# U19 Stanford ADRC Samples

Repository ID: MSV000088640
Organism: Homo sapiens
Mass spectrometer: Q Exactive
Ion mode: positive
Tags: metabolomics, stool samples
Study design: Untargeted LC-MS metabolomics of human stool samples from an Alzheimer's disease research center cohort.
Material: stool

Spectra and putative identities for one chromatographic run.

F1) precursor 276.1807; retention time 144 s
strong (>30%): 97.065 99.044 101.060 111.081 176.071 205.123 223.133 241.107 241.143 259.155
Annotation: The ion is C13H26NO5+.
Peak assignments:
  259.155 C13H23O5+ (NH3 lost)
  241.143 C13H21O4+ (H2O + NH3 lost)
  223.133 C13H19O3+ (2 H2O + NH3 lost)
  205.123 C13H17O2+ (H9NO3 lost)
  111.081 C7H11O+
  101.060 C5H9O2+
  99.044 C5H7O2+
  97.065 C6H9O+

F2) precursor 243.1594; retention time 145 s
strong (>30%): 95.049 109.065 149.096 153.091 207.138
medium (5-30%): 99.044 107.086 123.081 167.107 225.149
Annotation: The ion is C13H23O4+.
Peak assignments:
  225.149 C13H21O3+ (H2O lost)
  207.138 C13H19O2+ (2 H2O lost)
  167.107 C10H15O2+ (C3H8O2 lost)
  153.091 C9H13O2+ (C4H10O2 lost)
  149.096 C10H13O+ (C3H10O3 lost)
  123.081 C8H11O+
  109.065 C7H9O+
  107.086 C8H11+
  99.044 C5H7O2+
  95.049 C6H7O+

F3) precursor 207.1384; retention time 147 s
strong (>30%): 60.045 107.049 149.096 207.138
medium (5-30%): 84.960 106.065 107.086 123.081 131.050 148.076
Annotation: The ion is C13H19O2+.
Peak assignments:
  207.138 C13H19O2+ (precursor)
  149.096 C10H13O+ (C3H6O lost)
  123.081 C8H11O+ (C5H8O lost)
  107.086 C8H11+
  107.049 C7H7O+

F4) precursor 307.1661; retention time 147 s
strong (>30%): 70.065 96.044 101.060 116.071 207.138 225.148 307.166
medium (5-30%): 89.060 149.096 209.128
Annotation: Ion formula probably C16H23N2O4+.
Peak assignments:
  307.166 C16H23N2O4+ (precursor)
  225.148 C13H21O3+ (C3H2N2O lost)
  209.128 C11H17N2O2+ (C5H6O2 lost)
  207.138 C13H19O2+
  149.096 C10H13O+
  116.071 C5H10NO2+
  101.060 C5H9O2+
  96.044 C5H6NO+
  70.065 C4H8N+

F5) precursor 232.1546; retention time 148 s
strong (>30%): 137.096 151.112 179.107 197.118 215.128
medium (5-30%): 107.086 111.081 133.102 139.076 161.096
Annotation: The ion is C11H22NO4+.
Peak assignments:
  215.128 C11H19O4+ (NH3 lost)
  197.118 C11H17O3+ (H2O + NH3 lost)
  179.107 C11H15O2+ (2 H2O + NH3 lost)
  161.096 C11H13O+ (H9NO3 lost)
  151.112 C10H15O+ (CH7NO3 lost)
  139.076 C8H11O2+ (C3H11NO2 lost)
  137.096 C9H13O+ (C2H9NO3 lost)
  133.102 C10H13+ (CH9NO4 lost)
  111.081 C7H11O+
  107.086 C8H11+

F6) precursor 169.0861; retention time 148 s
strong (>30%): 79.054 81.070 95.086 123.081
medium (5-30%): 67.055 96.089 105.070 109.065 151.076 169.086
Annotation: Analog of Terrein (CCCC1CC(=O)C(=O)C1=O); mass difference +14.0157, +CH2. 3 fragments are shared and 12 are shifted. So [M+H]+ of C9H12O3. Probably one more CH2 (methylated form or homolog); the site is not known. The scaffold is a hypothesis.
Peak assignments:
  169.086 C9H13O3+ (precursor)
  151.076 C9H11O2+ (H2O lost)
  123.081 C8H11O+ (CH2O2 lost)
  109.065 C7H9O+ (C2H4O2 lost)
  105.070 C8H9+ (CH2O2 + H2O lost)
  95.086 C7H11+ (C2H2O3 lost)
  81.070 C6H9+ (C3H4O3 lost)
  79.054 C6H7+ (C3H6O3 lost)
  67.055 C5H7+

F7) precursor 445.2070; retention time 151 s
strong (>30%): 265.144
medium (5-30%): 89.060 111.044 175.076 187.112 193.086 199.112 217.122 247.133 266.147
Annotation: [M+H]+ of C21H32O10; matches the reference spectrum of CC(C=CC1(O)C2(C)COC1(C)CC(OC1OC(CO)C(O)C(O)C1O)C2)=CC(=O)O. Isomers are not excluded.
Peak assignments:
  265.144 C15H21O4+
  247.133 C15H19O3+
  217.122 C14H17O2+
  199.112 C14H15O+
  193.086 C11H13O3+
  187.112 C13H15O+
  175.076 C11H11O2+
  111.044 C6H7O2+

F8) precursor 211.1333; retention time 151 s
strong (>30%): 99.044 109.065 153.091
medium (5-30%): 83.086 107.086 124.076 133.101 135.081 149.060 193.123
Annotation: The ion is C12H19O3+.
Peak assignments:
  193.123 C12H17O2+ (H2O lost)
  153.091 C9H13O2+ (C3H6O lost)
  149.060 C9H9O2+ (C3H10O lost)
  135.081 C9H11O+ (C3H8O2 lost)
  133.101 C10H13+ (C2H6O3 lost)
  109.065 C7H9O+
  107.086 C8H11+
  99.044 C5H7O2+
  83.086 C6H11+

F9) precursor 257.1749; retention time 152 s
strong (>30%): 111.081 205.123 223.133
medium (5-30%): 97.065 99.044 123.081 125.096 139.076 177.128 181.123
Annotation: The ion is C14H25O4+.
Peak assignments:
  223.133 C13H19O3+ (CH6O lost)
  205.123 C13H17O2+ (CH8O2 lost)
  181.123 C11H17O2+ (C3H8O2 lost)
  177.128 C12H17O+ (C2H8O3 lost)
  139.076 C8H11O2+
  125.096 C8H13O+
  123.081 C8H11O+
  111.081 C7H11O+
  99.044 C5H7O2+
  97.065 C6H9O+

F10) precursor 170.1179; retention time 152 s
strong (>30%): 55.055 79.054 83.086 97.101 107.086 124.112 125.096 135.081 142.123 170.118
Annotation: The ion is C9H16NO2+.
Peak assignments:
  170.118 C9H16NO2+ (precursor)
  142.123 C8H16NO+ (CO lost)
  135.081 C9H11O+ (H2O + NH3 lost)
  125.096 C8H13O+ (CH3NO lost)
  124.112 C8H14N+ (CH2O2 lost)
  107.086 C8H11+ (CH5NO2 lost)
  97.101 C7H13+ (C2H3NO2 lost)
  83.086 C6H11+ (C3H5NO2 lost)
  79.054 C6H7+ (C3H9NO2 lost)
  55.055 C4H7+

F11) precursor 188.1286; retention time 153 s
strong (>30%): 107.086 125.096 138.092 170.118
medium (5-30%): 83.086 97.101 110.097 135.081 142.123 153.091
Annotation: C9H18NO3+; most likely C9H17NO3 as [M+H]+. No structure assigned.
Peak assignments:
  170.118 C9H16NO2+ (H2O lost)
  153.091 C9H13O2+ (H2O + NH3 lost)
  142.123 C8H16NO+ (CH2O2 lost)
  138.092 C8H12NO+ (CH6O2 lost)
  135.081 C9H11O+ (2 H2O + NH3 lost)
  125.096 C8H13O+ (CH5NO2 lost)
  110.097 C7H12N+ (C2H6O3 lost)
  107.086 C8H11+ (CH7NO3 lost)
  97.101 C7H13+ (C2H5NO3 lost)
  83.086 C6H11+
Possible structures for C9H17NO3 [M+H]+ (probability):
  9-amino-9-oxononanoic acid, NC(=O)CCCCCCCC(=O)O 52%
  8-amino-7-oxononanoic acid, CC(N)C(=O)CCCCCC(=O)O 7%
  8-amino-2-methyl-8-oxooctanoic acid, CC(CCCCCC(N)=O)C(=O)O 5%
  something else 36%

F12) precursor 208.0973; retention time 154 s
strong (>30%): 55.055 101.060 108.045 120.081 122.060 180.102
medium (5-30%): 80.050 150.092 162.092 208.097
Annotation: The ion is C11H14NO3+.
Peak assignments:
  208.097 C11H14NO3+ (precursor)
  180.102 C10H14NO2+ (CO lost)
  162.092 C10H12NO+ (CH2O2 lost)
  150.092 C9H12NO+ (C2H2O2 lost)
  122.060 C7H8NO+ (C4H6O2 lost)
  120.081 C8H10N+ (C3H4O3 lost)
  108.045 C6H6NO+
  101.060 C5H9O2+
  80.050 C5H6N+
  55.055 C4H7+

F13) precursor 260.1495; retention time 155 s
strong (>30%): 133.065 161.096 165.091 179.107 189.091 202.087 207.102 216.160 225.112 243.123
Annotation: The ion is C12H22NO5+.
Peak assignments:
  243.123 C12H19O5+ (NH3 lost)
  225.112 C12H17O4+ (H2O + NH3 lost)
  216.160 C11H22NO3+ (CO2 lost)
  207.102 C12H15O3+ (2 H2O + NH3 lost)
  189.091 C12H13O2+ (H9NO3 lost)
  179.107 C11H15O2+ (CH7NO3 lost)
  165.091 C10H13O2+ (C2H9NO3 lost)
  161.096 C11H13O+ (CH9NO4 lost)
  133.065 C9H9O+

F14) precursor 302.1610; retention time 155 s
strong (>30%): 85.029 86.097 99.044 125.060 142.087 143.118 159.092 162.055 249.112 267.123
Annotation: The ion is C14H24NO6+.
Peak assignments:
  267.123 C14H19O5+ (H2O + NH3 lost)
  249.112 C14H17O4+ (2 H2O + NH3 lost)
  162.055 C9H8NO2+
  125.060 C7H9O2+
  99.044 C5H7O2+
  85.029 C4H5O2+

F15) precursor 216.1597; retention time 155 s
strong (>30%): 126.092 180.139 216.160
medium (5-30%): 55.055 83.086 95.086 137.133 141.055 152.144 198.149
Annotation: The ion is C11H22NO3+.
Peak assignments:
  216.160 C11H22NO3+ (precursor)
  198.149 C11H20NO2+ (H2O lost)
  180.139 C11H18NO+ (2 H2O lost)
  152.144 C10H18N+ (CH2O2 + H2O lost)
  137.133 C10H17+ (CH5NO3 lost)
  126.092 C7H12NO+ (C4H10O2 lost)
  95.086 C7H11+
  83.086 C6H11+
  55.055 C4H7+

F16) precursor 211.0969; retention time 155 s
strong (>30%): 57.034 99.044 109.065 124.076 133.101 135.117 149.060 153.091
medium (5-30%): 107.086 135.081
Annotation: The ion is C11H15O4+.
Peak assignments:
  153.091 C9H13O2+ (C2H2O2 lost)
  149.060 C9H9O2+ (C2H6O2 lost)
  135.081 C9H11O+ (C2H4O3 lost)
  133.101 C10H13+ (CH2O4 lost)
  109.065 C7H9O+
  107.086 C8H11+
  99.044 C5H7O2+
  57.034 C3H5O+

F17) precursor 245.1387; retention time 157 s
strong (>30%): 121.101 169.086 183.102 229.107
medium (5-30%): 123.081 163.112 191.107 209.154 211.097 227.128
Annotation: C12H21O5+; most likely C12H20O5 as [M+H]+. No structure assigned.
Peak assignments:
  229.107 C11H17O5+ (CH4 lost)
  227.128 C12H19O4+ (H2O lost)
  211.097 C11H15O4+ (CH6O lost)
  191.107 C12H15O2+ (3 H2O lost)
  183.102 C10H15O3+ (C2H6O2 lost)
  169.086 C9H13O3+ (C3H8O2 lost)
  163.112 C11H15O+ (CH6O4 lost)
  123.081 C8H11O+
  121.101 C9H13+

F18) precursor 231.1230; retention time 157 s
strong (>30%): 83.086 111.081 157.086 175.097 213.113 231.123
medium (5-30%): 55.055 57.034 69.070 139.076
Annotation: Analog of Suberyl glycine (O=C(O)CCCCCCC(=O)NCC(=O)O); mass difference -0.9952, +CH -N. 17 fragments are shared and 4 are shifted. So [M+H]+ of C11H18O5. Treat the relationship as a lead only.
Peak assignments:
  231.123 C11H19O5+ (precursor)
  213.113 C11H17O4+ (H2O lost)
  175.097 C8H15O4+ (C3H4O lost)
  157.086 C8H13O3+ (C3H6O2 lost)
  139.076 C8H11O2+ (C3H8O3 lost)
  111.081 C7H11O+
  83.086 C6H11+
  69.070 C5H9+
  55.055 C4H7+

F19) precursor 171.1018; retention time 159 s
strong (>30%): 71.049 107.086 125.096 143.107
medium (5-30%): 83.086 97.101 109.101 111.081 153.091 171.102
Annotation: The ion is C9H15O3+.
Peak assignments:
  171.102 C9H15O3+ (precursor)
  153.091 C9H13O2+ (H2O lost)
  143.107 C8H15O2+ (CO lost)
  125.096 C8H13O+ (CH2O2 lost)
  111.081 C7H11O+ (C2H4O2 lost)
  109.101 C8H13+ (CH2O3 lost)
  107.086 C8H11+ (CH2O2 + H2O lost)
  97.101 C7H13+ (C2H2O3 lost)
  83.086 C6H11+ (C3H4O3 lost)
  71.049 C4H7O+

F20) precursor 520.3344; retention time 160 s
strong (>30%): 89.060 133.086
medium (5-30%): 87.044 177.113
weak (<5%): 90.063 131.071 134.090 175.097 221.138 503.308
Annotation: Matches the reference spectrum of undecaethylene glycol. Formula C22H46O12, ion [M+NH4]+, structure OCCOCCOCCOCCOCCOCCOCCOCCOCCOCCOCCO.
Peak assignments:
  503.308 C22H47O12+ (NH3 lost)
  221.138 C10H21O5+
  177.113 C8H17O4+
  175.097 C8H15O4+
  133.086 C6H13O3+
  131.071 C6H11O3+
  89.060 C4H9O2+
  87.044 C4H7O2+

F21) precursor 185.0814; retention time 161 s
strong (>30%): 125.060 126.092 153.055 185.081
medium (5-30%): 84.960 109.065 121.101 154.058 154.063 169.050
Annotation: C9H13O4+; most likely C9H12O4 as [M+H]+. No structure assigned.
Peak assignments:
  185.081 C9H13O4+ (precursor)
  169.050 C8H9O4+ (CH4 lost)
  154.063 C8H10O3+•
  153.055 C8H9O3+ (CH4O lost)
  125.060 C7H9O2+ (C2H4O2 lost)
  109.065 C7H9O+ (C2H4O3 lost)
Possible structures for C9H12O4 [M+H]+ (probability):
  2,4,5-trimethoxyphenol, COc1cc(OC)c(OC)cc1O 20%
  3,4,5-Trimethoxyphenol, COc1cc(O)cc(OC)c1OC 8%
  something else 72%

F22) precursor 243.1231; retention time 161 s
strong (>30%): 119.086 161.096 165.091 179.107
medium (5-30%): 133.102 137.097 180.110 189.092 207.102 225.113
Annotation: C12H19O5+; most likely C12H18O5 as [M+H]+. No structure assigned.
Peak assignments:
  225.113 C12H17O4+ (H2O lost)
  207.102 C12H15O3+ (2 H2O lost)
  189.092 C12H13O2+ (3 H2O lost)
  179.107 C11H15O2+ (CH2O2 + H2O lost)
  165.091 C10H13O2+ (C2H6O3 lost)
  161.096 C11H13O+ (CH6O4 lost)
  137.097 C9H13O+
  133.102 C10H13+
  119.086 C9H11+

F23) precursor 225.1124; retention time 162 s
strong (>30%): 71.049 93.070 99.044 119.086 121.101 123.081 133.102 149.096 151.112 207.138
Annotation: The ion is C12H17O4+.
Peak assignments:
  151.112 C10H15O+ (C2H2O3 lost)
  149.096 C10H13O+ (C2H4O3 lost)
  133.102 C10H13+ (C2H4O4 lost)
  123.081 C8H11O+
  121.101 C9H13+
  119.086 C9H11+
  99.044 C5H7O2+
  93.070 C7H9+
  71.049 C4H7O+

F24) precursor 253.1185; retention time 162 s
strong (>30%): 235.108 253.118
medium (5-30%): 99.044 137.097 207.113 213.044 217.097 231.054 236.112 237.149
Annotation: C12H17N2O4+; most likely C12H16N2O4 as [M+H]+. No structure assigned.
Peak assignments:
  253.118 C12H17N2O4+ (precursor)
  235.108 C12H15N2O3+ (H2O lost)
  217.097 C12H13N2O2+ (2 H2O lost)
  207.113 C11H15N2O2+ (CH2O2 lost)
  137.097 C9H13O+
  99.044 C5H7O2+
Possible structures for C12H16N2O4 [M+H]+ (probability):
  3-ethyl-2,5-pyrazinedipropanoic acid, CCc1nc(CCC(=O)O)cnc1CCC(=O)O 29%
  Cc1nc(CCC(=O)O)c(C)nc1CCC(=O)O 4%
  something else 67%

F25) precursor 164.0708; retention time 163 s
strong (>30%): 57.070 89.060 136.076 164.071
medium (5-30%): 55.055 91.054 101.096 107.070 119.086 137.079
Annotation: The ion is C9H10NO2+.
Peak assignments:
  164.071 C9H10NO2+ (precursor)
  136.076 C8H10NO+ (CO lost)
  91.054 C7H7+ (C2H3NO2 lost)
  55.055 C4H7+

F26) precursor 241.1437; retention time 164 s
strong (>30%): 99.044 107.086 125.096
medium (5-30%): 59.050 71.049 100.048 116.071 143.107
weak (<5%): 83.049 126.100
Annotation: C13H21O4+; most likely C13H20O4 as [M+H]+. No structure assigned.
Peak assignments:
  143.107 C8H15O2+ (C5H6O2 lost)
  125.096 C8H13O+
  107.086 C8H11+
  99.044 C5H7O2+
  71.049 C4H7O+
  59.050 C3H7O+
Possible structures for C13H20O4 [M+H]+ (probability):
  6,6-dimethylundecane-2,5,7,10-tetrone, CC(=O)CCC(=O)C(C)(C)C(=O)CCC(C)=O (in silico) 13%
  tridecane-2,5,9,12-tetrone, CC(=O)CCC(=O)CCCC(=O)CCC(C)=O 8%
  CC12CCC3(OO1)C(C)(C)CCC(=O)C3(C)O2 3%
  something else 76%

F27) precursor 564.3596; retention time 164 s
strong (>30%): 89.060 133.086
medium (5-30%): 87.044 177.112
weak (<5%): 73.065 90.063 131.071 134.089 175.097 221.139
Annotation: Neutral formula C24H50O13 ([M+NH4]+); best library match dodecaethylene glycol, SMILES OCCOCCOCCOCCOCCOCCOCCOCCOCCOCCOCCOCCO.
Peak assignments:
  221.139 C10H21O5+
  177.112 C8H17O4+
  175.097 C8H15O4+
  133.086 C6H13O3+
  131.071 C6H11O3+
  89.060 C4H9O2+
  87.044 C4H7O2+
  73.065 C4H9O+

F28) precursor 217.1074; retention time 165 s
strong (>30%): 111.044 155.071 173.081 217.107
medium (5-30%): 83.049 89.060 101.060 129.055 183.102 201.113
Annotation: The ion is C10H17O5+.
Peak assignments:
  217.107 C10H17O5+ (precursor)
  173.081 C8H13O4+ (C2H4O lost)
  155.071 C8H11O3+ (C2H6O2 lost)
  129.055 C6H9O3+ (C4H8O2 lost)
  111.044 C6H7O2+
  101.060 C5H9O2+
  89.060 C4H9O2+
  83.049 C5H7O+

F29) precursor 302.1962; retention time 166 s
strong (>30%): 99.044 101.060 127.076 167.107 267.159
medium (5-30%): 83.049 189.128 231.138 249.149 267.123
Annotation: C15H28NO5+; most likely C15H24O5 as [M+NH4]+. No structure assigned.
Peak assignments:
  267.159 C15H23O4+ (H2O + NH3 lost)
  249.149 C15H21O3+ (2 H2O + NH3 lost)
  231.138 C15H19O2+ (H9NO3 lost)
  189.128 C13H17O+
  167.107 C10H15O2+
  127.076 C7H11O2+
  101.060 C5H9O2+
  99.044 C5H7O2+
  83.049 C5H7O+
Possible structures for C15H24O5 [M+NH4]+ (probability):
  14-hydroxypentadecane-2,5,8,11-tetrone, CC(=O)CCC(=O)CCC(=O)CCC(=O)CCC(C)O 15%
  something else 85%

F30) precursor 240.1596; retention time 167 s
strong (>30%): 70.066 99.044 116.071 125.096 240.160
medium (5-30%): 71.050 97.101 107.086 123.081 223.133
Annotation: The ion is C13H22NO3+. Likely class: Carboxylic acids and derivatives.
Peak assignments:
  240.160 C13H22NO3+ (precursor)
  223.133 C13H19O3+ (NH3 lost)
  125.096 C8H13O+
  123.081 C8H11O+
  116.071 C5H10NO2+
  107.086 C8H11+
  99.044 C5H7O2+
  97.101 C7H13+
  71.050 C4H7O+
  70.066 C4H8N+

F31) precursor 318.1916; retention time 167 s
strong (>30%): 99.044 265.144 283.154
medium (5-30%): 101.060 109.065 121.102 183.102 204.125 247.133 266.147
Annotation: C15H28NO6+; most likely C15H24O6 as [M+NH4]+. No structure assigned.
Peak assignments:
  283.154 C15H23O5+ (H2O + NH3 lost)
  265.144 C15H21O4+ (2 H2O + NH3 lost)
  247.133 C15H19O3+ (H9NO3 lost)
  183.102 C10H15O3+
  121.102 C9H13+
  109.065 C7H9O+
  101.060 C5H9O2+
  99.044 C5H7O2+

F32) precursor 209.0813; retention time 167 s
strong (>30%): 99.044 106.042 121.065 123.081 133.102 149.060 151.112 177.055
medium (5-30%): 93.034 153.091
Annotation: The ion is C11H13O4+.
Peak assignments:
  177.055 C10H9O3+ (CH4O lost)
  153.091 C9H13O2+ (C2O2 lost)
  149.060 C9H9O2+ (C2H4O2 lost)
  123.081 C8H11O+ (C3H2O3 lost)
  121.065 C8H9O+ (C3H4O3 lost)
  106.042 C7H6O+•
  99.044 C5H7O2+
  93.034 C6H5O+

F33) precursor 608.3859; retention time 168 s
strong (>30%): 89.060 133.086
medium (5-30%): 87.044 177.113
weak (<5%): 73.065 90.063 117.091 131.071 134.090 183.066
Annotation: [M+NH4]+ of C26H54O14. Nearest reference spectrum HO-PEG13-OH, OCCOCCOCCOCCOCCOCCOCCOCCOCCOCCOCCOCCOCCO; the fit is partial, so an isomer is as likely.
Peak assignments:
  177.113 C8H17O4+
  133.086 C6H13O3+
  117.091 C6H13O2+
  89.060 C4H9O2+
  87.044 C4H7O2+
  73.065 C4H9O+

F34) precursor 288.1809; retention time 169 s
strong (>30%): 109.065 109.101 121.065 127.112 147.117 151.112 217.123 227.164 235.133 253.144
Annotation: The ion is C14H26NO5+.
Peak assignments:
  253.144 C14H21O4+ (H2O + NH3 lost)
  235.133 C14H19O3+ (2 H2O + NH3 lost)
  227.164 C13H23O3+ (CH3NO2 lost)
  217.123 C14H17O2+ (H9NO3 lost)
  151.112 C10H15O+
  147.117 C11H15+
  127.112 C8H15O+
  121.065 C8H9O+
  109.101 C8H13+
  109.065 C7H9O+

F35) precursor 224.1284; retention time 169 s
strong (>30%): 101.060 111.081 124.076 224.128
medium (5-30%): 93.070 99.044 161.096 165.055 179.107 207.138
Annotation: The ion is C12H18NO3+.
Peak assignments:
  224.128 C12H18NO3+ (precursor)
  179.107 C11H15O2+ (CH3NO lost)
  165.055 C9H9O3+ (C3H9N lost)
  161.096 C11H13O+ (CH5NO2 lost)
  124.076 C7H10NO+
  111.081 C7H11O+
  101.060 C5H9O2+
  99.044 C5H7O2+
  93.070 C7H9+

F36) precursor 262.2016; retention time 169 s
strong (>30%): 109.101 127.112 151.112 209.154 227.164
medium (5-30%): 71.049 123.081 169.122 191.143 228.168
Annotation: C13H28NO4+; most likely C13H24O4 as [M+NH4]+. No structure assigned.
Peak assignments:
  227.164 C13H23O3+ (H2O + NH3 lost)
  209.154 C13H21O2+ (2 H2O + NH3 lost)
  191.143 C13H19O+ (H9NO3 lost)
  169.122 C10H17O2+ (C3H11NO2 lost)
  151.112 C10H15O+
  127.112 C8H15O+
  123.081 C8H11O+
  109.101 C8H13+
  71.049 C4H7O+
Possible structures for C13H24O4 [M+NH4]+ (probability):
  CC(=O)CCC(O)C1(C)CCC(C(C)(C)O)O1 11%
  something else 89%

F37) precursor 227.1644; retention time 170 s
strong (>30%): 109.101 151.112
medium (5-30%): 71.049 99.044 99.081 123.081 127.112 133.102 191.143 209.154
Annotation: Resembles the [M+H]+ spectrum of 7-methylidene-10-oxo-4-propan-2-ylundec-5-enoic acid (C=C(C=CC(CCC(=O)O)C(C)C)CCC(C)=O, m/z 253.1798); the precursor differs by -C2H2. 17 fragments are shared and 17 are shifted. Formula C13H22O3, [M+H]+. The scaffold is a hypothesis. Co-elutes with F34, which gives this ion as a fragment: possibly formed in the source.
Peak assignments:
  209.154 C13H21O2+ (H2O lost)
  191.143 C13H19O+ (2 H2O lost)
  151.112 C10H15O+ (C3H8O2 lost)
  133.102 C10H13+ (C3H10O3 lost)
  127.112 C8H15O+
  123.081 C8H11O+
  109.101 C8H13+
  99.044 C5H7O2+
  71.049 C4H7O+

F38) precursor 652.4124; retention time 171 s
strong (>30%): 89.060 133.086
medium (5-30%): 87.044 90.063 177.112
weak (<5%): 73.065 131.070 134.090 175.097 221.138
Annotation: Tentative: HO-PEG14-OH (C28H58O15, [M+NH4]+), OCCOCCOCCOCCOCCOCCOCCOCCOCCOCCOCCOCCOCCOCCO, or a close isomer.
Peak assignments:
  221.138 C10H21O5+
  177.112 C8H17O4+
  175.097 C8H15O4+
  133.086 C6H13O3+
  131.070 C6H11O3+
  89.060 C4H9O2+
  87.044 C4H7O2+
  73.065 C4H9O+
